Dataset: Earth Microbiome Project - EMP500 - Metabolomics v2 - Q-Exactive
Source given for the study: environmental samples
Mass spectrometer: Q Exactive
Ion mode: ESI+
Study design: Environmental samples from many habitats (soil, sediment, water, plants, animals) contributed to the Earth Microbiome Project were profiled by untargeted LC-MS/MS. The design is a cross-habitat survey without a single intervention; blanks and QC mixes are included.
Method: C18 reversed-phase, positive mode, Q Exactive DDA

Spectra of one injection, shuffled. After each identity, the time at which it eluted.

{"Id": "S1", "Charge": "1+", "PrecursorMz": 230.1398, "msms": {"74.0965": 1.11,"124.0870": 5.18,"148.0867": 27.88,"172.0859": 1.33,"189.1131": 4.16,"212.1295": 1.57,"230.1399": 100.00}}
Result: Ion formula C12H16N5+; adduct and structure open. Likely class: Diazines. Estimated probability 1.00. RT 11.8 min.
Assigned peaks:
  m/z 124.0870 C6H10N3+
  m/z 148.0867 C8H10N3+ (C4H6N2 lost)
  m/z 172.0859 C10H10N3+ (C2H6N2 lost)
  m/z 189.1131 C10H13N4+ (C2H3N lost)
  m/z 230.1399 C12H16N5+ precursor

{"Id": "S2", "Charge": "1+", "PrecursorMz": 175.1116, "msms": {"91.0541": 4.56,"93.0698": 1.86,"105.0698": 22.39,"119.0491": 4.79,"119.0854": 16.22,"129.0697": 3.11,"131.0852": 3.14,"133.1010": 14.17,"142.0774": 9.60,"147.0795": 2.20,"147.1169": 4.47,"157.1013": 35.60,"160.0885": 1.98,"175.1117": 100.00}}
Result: Ion formula C12H15O+; adduct and structure open. Estimated probability 1.00. RT 9.1 min.
Assigned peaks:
  m/z 91.0541 C7H7+ (C5H8O lost)
  m/z 93.0698 C7H9+ (C5H6O lost)
  m/z 105.0698 C8H9+ (C4H6O lost)
  m/z 119.0491 C8H7O+ (C4H8 lost)
  m/z 119.0854 C9H11+ (C3H4O lost)
  m/z 129.0697 C10H9+ (C2H6O lost)
  m/z 131.0852 C10H11+ (C2H4O lost)
  m/z 133.1010 C10H13+ (C2H2O lost)
  m/z 142.0774 C11H10+•
  m/z 147.0795 C10H11O+ (C2H4 lost)
  m/z 147.1169 C11H15+ (CO lost)
  m/z 157.1013 C12H13+ (H2O lost)
  m/z 175.1117 C12H15O+ precursor

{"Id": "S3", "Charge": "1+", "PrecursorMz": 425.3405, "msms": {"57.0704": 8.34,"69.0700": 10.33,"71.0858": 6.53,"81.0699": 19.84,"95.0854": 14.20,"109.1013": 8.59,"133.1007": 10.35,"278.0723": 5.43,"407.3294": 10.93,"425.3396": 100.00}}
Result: Ion formula C29H45O2+; adduct and structure open. Likely class: Steroids and steroid derivatives. Estimated probability 0.99. RT 8.8 min.
Assigned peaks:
  m/z 57.0704 C4H9+
  m/z 69.0700 C5H9+
  m/z 71.0858 C5H11+
  m/z 81.0699 C6H9+
  m/z 95.0854 C7H11+
  m/z 109.1013 C8H13+
  m/z 133.1007 C10H13+
  m/z 407.3294 C29H43O+ (H2O lost)
  m/z 425.3396 C29H45O2+ precursor

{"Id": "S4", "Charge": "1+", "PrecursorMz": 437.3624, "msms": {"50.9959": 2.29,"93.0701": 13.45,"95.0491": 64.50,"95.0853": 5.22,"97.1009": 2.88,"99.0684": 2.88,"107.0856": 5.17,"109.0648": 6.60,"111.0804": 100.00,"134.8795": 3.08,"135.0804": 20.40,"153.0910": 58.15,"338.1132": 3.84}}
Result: Best ion formula, uncertain: C27H49O4+. Estimated probability 0.81. RT 9.1 min.
Assigned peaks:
  m/z 93.0701 C7H9+
  m/z 95.0491 C6H7O+
  m/z 95.0853 C7H11+
  m/z 107.0856 C8H11+
  m/z 109.0648 C7H9O+
  m/z 111.0804 C7H11O+
  m/z 135.0804 C9H11O+
  m/z 153.0910 C9H13O2+

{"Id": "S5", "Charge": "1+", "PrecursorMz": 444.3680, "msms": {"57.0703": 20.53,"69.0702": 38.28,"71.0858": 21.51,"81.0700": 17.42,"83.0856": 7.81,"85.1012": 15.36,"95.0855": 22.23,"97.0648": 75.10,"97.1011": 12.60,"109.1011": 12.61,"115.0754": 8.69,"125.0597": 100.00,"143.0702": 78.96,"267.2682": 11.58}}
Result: C25H50NO5+; most likely C25H46O5 as [M+NH4]+. No structure assigned. Likely class: Fatty Acyls. Estimated probability 0.97. RT 8.9 min.
Assigned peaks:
  m/z 57.0703 C4H9+
  m/z 69.0702 C5H9+
  m/z 71.0858 C5H11+
  m/z 81.0700 C6H9+
  m/z 83.0856 C6H11+
  m/z 85.1012 C6H13+
  m/z 95.0855 C7H11+
  m/z 97.0648 C6H9O+
  m/z 97.1011 C7H13+
  m/z 109.1011 C8H13+
  m/z 115.0754 C6H11O2+
  m/z 125.0597 C7H9O2+
  m/z 143.0702 C7H11O3+
  m/z 267.2682 C18H35O+

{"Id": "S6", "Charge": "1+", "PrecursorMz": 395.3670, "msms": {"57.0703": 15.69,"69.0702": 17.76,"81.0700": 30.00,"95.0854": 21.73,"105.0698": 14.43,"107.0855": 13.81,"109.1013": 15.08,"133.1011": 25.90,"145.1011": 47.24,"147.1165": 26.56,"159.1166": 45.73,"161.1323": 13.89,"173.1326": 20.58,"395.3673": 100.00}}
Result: Ion formula C29H47+; adduct and structure open. Likely class: Steroids and steroid derivatives. Estimated probability 0.99. RT 9.2 min.
Assigned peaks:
  m/z 57.0703 C4H9+
  m/z 69.0702 C5H9+
  m/z 81.0700 C6H9+
  m/z 95.0854 C7H11+
  m/z 105.0698 C8H9+
  m/z 107.0855 C8H11+
  m/z 109.1013 C8H13+
  m/z 133.1011 C10H13+
  m/z 145.1011 C11H13+
  m/z 147.1165 C11H15+
  m/z 159.1166 C12H15+
  m/z 161.1323 C12H17+
  m/z 173.1326 C13H17+
  m/z 395.3673 C29H47+ precursor

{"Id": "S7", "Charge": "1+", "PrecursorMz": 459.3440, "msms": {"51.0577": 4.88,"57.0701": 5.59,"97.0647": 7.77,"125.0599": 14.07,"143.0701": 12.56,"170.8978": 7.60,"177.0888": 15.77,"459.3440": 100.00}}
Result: Ion formula C27H48NaO4+; adduct and structure open. This ion alone may not settle the call. Estimated probability 0.92. RT 9.2 min.
Assigned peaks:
  m/z 57.0701 C4H9+
  m/z 97.0647 C6H9O+
  m/z 125.0599 C7H9O2+
  m/z 143.0701 C7H11O3+
  m/z 177.0888 C9H14NaO2+
  m/z 459.3440 C27H48NaO4+ precursor

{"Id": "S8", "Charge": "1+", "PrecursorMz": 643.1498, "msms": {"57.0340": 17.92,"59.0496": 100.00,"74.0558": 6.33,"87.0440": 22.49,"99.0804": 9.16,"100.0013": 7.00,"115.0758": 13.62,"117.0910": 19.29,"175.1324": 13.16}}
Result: Ion C27H31O18+; neutral C27H30O18, RDBE 13; structure open. RT 10.7 min.
Assigned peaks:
  m/z 57.0340 C3H5O+
  m/z 59.0496 C3H7O+
  m/z 87.0440 C4H7O2+
  m/z 99.0804 C6H11O+
  m/z 115.0758 C6H11O2+
  m/z 117.0910 C6H13O2+
  m/z 175.1324 C9H19O3+

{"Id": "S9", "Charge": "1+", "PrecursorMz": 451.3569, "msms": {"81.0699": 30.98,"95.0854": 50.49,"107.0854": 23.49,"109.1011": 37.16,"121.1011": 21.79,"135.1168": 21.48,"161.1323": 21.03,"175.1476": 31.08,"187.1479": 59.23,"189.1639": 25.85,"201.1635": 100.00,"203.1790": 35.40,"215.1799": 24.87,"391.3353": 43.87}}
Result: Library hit: methyl betulonate; C31H48O3; [M+H-H2O]+; COC(=O)C12CCC(C(=C)C)C1C1CCC3C4(C)CCC(=O)C(C)(C)C4CCC3(C)C1(C)CC2. (Lipids and lipid-like molecules > Prenol lipids). RT 8.7 min.
Assigned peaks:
  m/z 81.0699 C6H9+
  m/z 95.0854 C7H11+
  m/z 107.0854 C8H11+
  m/z 109.1011 C8H13+
  m/z 121.1011 C9H13+
  m/z 135.1168 C10H15+
  m/z 161.1323 C12H17+
  m/z 175.1476 C13H19+
  m/z 187.1479 C14H19+
  m/z 189.1639 C14H21+
  m/z 201.1635 C15H21+
  m/z 203.1790 C15H23+
  m/z 215.1799 C16H23+
  m/z 391.3353 C29H43+ (C2H4O2 lost)

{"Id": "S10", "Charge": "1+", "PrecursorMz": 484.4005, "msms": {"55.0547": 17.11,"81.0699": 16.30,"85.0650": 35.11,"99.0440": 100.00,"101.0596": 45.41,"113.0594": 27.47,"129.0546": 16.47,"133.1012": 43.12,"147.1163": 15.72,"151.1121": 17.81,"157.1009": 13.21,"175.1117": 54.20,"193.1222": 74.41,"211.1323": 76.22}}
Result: C28H54NO5+; most likely C28H50O5 as [M+NH4]+. No structure assigned. Estimated probability 0.95. RT 9.1 min.
Assigned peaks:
  m/z 55.0547 C4H7+
  m/z 81.0699 C6H9+
  m/z 85.0650 C5H9O+
  m/z 99.0440 C5H7O2+
  m/z 101.0596 C5H9O2+
  m/z 113.0594 C6H9O2+
  m/z 129.0546 C6H9O3+
  m/z 133.1012 C10H13+
  m/z 147.1163 C11H15+
  m/z 151.1121 C10H15O+
  m/z 157.1009 C12H13+
  m/z 175.1117 C12H15O+
  m/z 193.1222 C12H17O2+
  m/z 211.1323 C12H19O3+

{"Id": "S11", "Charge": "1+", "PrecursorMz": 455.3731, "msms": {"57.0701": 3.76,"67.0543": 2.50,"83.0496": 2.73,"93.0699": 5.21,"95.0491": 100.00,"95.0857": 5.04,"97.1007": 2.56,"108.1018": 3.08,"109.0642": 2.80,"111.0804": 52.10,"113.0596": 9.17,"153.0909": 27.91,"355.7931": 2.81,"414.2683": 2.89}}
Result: Best ion formula, uncertain: C27H51O5+. This ion alone may not settle the call. Estimated probability 0.85. RT 9.1 min.
Assigned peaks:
  m/z 93.0699 C7H9+
  m/z 95.0491 C6H7O+
  m/z 95.0857 C7H11+
  m/z 111.0804 C7H11O+
  m/z 113.0596 C6H9O2+
  m/z 153.0909 C9H13O2+

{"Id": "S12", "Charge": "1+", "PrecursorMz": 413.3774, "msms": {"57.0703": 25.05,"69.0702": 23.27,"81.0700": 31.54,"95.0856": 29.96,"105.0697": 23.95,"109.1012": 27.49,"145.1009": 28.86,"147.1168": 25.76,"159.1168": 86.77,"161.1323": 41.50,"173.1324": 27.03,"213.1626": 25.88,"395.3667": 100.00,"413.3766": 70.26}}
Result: Level 3: related to the [M+H-H2O]+ ion of 7alpha-Hydroxycholesterol, CC(C)CCCC(C)C1CCC2C3C(O)C=C4CC(O)CCC4(C)C3CCC12C, with +C2H4 (+28.0313 Da). Ion formula C29H49O+. RT 9.2 min.
Assigned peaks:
  m/z 57.0703 C4H9+
  m/z 69.0702 C5H9+
  m/z 81.0700 C6H9+
  m/z 95.0856 C7H11+
  m/z 105.0697 C8H9+
  m/z 109.1012 C8H13+
  m/z 145.1009 C11H13+
  m/z 147.1168 C11H15+
  m/z 159.1168 C12H15+
  m/z 161.1323 C12H17+
  m/z 173.1324 C13H17+
  m/z 213.1626 C16H21+
  m/z 395.3667 C29H47+ (H2O lost)
  m/z 413.3766 C29H49O+ precursor

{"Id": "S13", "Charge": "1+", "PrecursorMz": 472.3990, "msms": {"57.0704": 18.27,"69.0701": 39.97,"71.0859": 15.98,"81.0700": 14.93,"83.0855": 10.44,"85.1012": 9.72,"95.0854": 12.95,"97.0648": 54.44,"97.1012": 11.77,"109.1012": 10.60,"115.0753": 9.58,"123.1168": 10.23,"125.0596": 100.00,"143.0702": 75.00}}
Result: C27H54NO5+; most likely C27H50O5 as [M+NH4]+. No structure assigned. Likely class: Fatty Acyls. Estimated probability 0.98. RT 9.4 min.
Assigned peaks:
  m/z 57.0704 C4H9+
  m/z 69.0701 C5H9+
  m/z 71.0859 C5H11+
  m/z 81.0700 C6H9+
  m/z 83.0855 C6H11+
  m/z 85.1012 C6H13+
  m/z 95.0854 C7H11+
  m/z 97.0648 C6H9O+
  m/z 97.1012 C7H13+
  m/z 109.1012 C8H13+
  m/z 115.0753 C6H11O2+
  m/z 123.1168 C9H15+
  m/z 125.0596 C7H9O2+
  m/z 143.0702 C7H11O3+

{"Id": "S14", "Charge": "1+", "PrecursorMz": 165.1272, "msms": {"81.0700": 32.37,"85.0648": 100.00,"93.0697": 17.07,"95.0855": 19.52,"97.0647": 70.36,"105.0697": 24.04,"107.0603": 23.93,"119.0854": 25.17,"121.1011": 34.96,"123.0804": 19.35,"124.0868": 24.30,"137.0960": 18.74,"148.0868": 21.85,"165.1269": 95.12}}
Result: Ion formula C11H17O+; adduct and structure open. Estimated probability 1.00. RT 8.7 min.
Assigned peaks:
  m/z 81.0700 C6H9+ (C5H8O lost)
  m/z 85.0648 C5H9O+ (C6H8 lost)
  m/z 93.0697 C7H9+ (C4H8O lost)
  m/z 95.0855 C7H11+ (C4H6O lost)
  m/z 97.0647 C6H9O+ (C5H8 lost)
  m/z 105.0697 C8H9+ (C3H8O lost)
  m/z 119.0854 C9H11+ (C2H6O lost)
  m/z 121.1011 C9H13+ (C2H4O lost)
  m/z 123.0804 C8H11O+ (C3H6 lost)
  m/z 137.0960 C9H13O+ (C2H4 lost)
  m/z 165.1269 C11H17O+ precursor

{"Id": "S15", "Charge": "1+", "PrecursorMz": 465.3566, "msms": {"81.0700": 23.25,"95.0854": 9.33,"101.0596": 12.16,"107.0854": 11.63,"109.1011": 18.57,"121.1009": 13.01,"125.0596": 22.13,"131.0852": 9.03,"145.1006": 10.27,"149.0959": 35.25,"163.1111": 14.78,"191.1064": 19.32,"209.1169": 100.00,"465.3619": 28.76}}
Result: Best ion formula, uncertain: C28H49O5+. This ion alone may not settle the call. Estimated probability 0.74. RT 8.7 min.
Assigned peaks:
  m/z 81.0700 C6H9+
  m/z 95.0854 C7H11+
  m/z 101.0596 C5H9O2+
  m/z 107.0854 C8H11+
  m/z 109.1011 C8H13+
  m/z 121.1009 C9H13+
  m/z 125.0596 C7H9O2+
  m/z 131.0852 C10H11+
  m/z 145.1006 C11H13+
  m/z 149.0959 C10H13O+
  m/z 163.1111 C11H15O+
  m/z 191.1064 C12H15O2+
  m/z 209.1169 C12H17O3+
  m/z 465.3619 C28H49O5+ precursor

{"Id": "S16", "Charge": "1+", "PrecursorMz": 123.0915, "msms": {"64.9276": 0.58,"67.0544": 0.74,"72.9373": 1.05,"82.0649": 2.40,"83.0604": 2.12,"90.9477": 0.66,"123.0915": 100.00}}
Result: Ion formula C7H11N2+; adduct and structure open. Estimated probability 0.99. RT 11.8 min.
Assigned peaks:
  m/z 67.0544 C5H7+ (C2H4N2 lost)
  m/z 82.0649 C5H8N+ (C2H3N lost)
  m/z 83.0604 C4H7N2+ (C3H4 lost)
  m/z 123.0915 C7H11N2+ precursor

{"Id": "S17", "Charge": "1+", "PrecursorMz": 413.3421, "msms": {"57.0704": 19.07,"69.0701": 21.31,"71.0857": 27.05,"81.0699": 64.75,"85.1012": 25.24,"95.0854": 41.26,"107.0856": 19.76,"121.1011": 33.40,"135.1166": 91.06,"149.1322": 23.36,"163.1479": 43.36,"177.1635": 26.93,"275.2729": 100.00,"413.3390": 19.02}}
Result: Ion formula C28H45O2+; adduct and structure open. Estimated probability 0.96. RT 8.7 min.
Assigned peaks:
  m/z 57.0704 C4H9+
  m/z 69.0701 C5H9+
  m/z 71.0857 C5H11+
  m/z 81.0699 C6H9+
  m/z 85.1012 C6H13+
  m/z 95.0854 C7H11+
  m/z 107.0856 C8H11+
  m/z 121.1011 C9H13+
  m/z 135.1166 C10H15+
  m/z 149.1322 C11H17+
  m/z 163.1479 C12H19+
  m/z 177.1635 C13H21+
  m/z 275.2729 C20H35+
  m/z 413.3390 C28H45O2+ precursor

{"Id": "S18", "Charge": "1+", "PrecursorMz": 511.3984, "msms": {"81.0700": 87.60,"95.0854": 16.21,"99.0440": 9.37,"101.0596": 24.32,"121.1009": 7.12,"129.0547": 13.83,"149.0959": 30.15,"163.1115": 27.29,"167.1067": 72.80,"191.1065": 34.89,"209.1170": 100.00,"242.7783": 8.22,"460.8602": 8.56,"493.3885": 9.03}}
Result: Best ion formula, uncertain: C30H55O6+. Estimated probability 0.51. RT 9.3 min.
Assigned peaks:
  m/z 81.0700 C6H9+
  m/z 95.0854 C7H11+
  m/z 99.0440 C5H7O2+
  m/z 101.0596 C5H9O2+
  m/z 121.1009 C9H13+
  m/z 129.0547 C6H9O3+
  m/z 149.0959 C10H13O+
  m/z 163.1115 C11H15O+
  m/z 167.1067 C10H15O2+
  m/z 191.1065 C12H15O2+
  m/z 209.1170 C12H17O3+
  m/z 493.3885 C30H53O5+ (H2O lost)

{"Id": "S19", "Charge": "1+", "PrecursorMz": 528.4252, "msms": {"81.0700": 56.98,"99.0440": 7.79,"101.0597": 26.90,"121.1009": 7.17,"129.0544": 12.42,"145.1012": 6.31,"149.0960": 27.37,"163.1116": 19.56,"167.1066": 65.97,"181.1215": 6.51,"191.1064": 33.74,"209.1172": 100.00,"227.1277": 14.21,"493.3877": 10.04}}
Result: C30H58NO6+; most likely C30H54O6 as [M+NH4]+. No structure assigned. Estimated probability 0.96. RT 9.2 min.
Assigned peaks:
  m/z 81.0700 C6H9+
  m/z 99.0440 C5H7O2+
  m/z 101.0597 C5H9O2+
  m/z 121.1009 C9H13+
  m/z 129.0544 C6H9O3+
  m/z 145.1012 C11H13+
  m/z 149.0960 C10H13O+
  m/z 163.1116 C11H15O+
  m/z 167.1066 C10H15O2+
  m/z 181.1215 C11H17O2+
  m/z 191.1064 C12H15O2+
  m/z 209.1172 C12H17O3+
  m/z 227.1277 C12H19O4+
  m/z 493.3877 C30H53O5+ (H2O + NH3 lost)

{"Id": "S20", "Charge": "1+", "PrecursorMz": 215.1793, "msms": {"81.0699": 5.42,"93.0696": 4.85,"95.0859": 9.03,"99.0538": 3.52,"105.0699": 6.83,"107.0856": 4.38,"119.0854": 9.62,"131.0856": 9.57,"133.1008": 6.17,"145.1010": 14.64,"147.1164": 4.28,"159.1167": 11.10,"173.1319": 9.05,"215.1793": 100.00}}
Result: Ion formula C16H23+; adduct and structure open. Estimated probability 1.00. RT 8.7 min.
Assigned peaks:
  m/z 81.0699 C6H9+
  m/z 93.0696 C7H9+
  m/z 95.0859 C7H11+
  m/z 105.0699 C8H9+
  m/z 107.0856 C8H11+
  m/z 119.0854 C9H11+ (C7H12 lost)
  m/z 131.0856 C10H11+ (C6H12 lost)
  m/z 133.1008 C10H13+ (C6H10 lost)
  m/z 145.1010 C11H13+ (C5H10 lost)
  m/z 147.1164 C11H15+ (C5H8 lost)
  m/z 159.1167 C12H15+ (C4H8 lost)
  m/z 173.1319 C13H17+ (C3H6 lost)
  m/z 215.1793 C16H23+ precursor
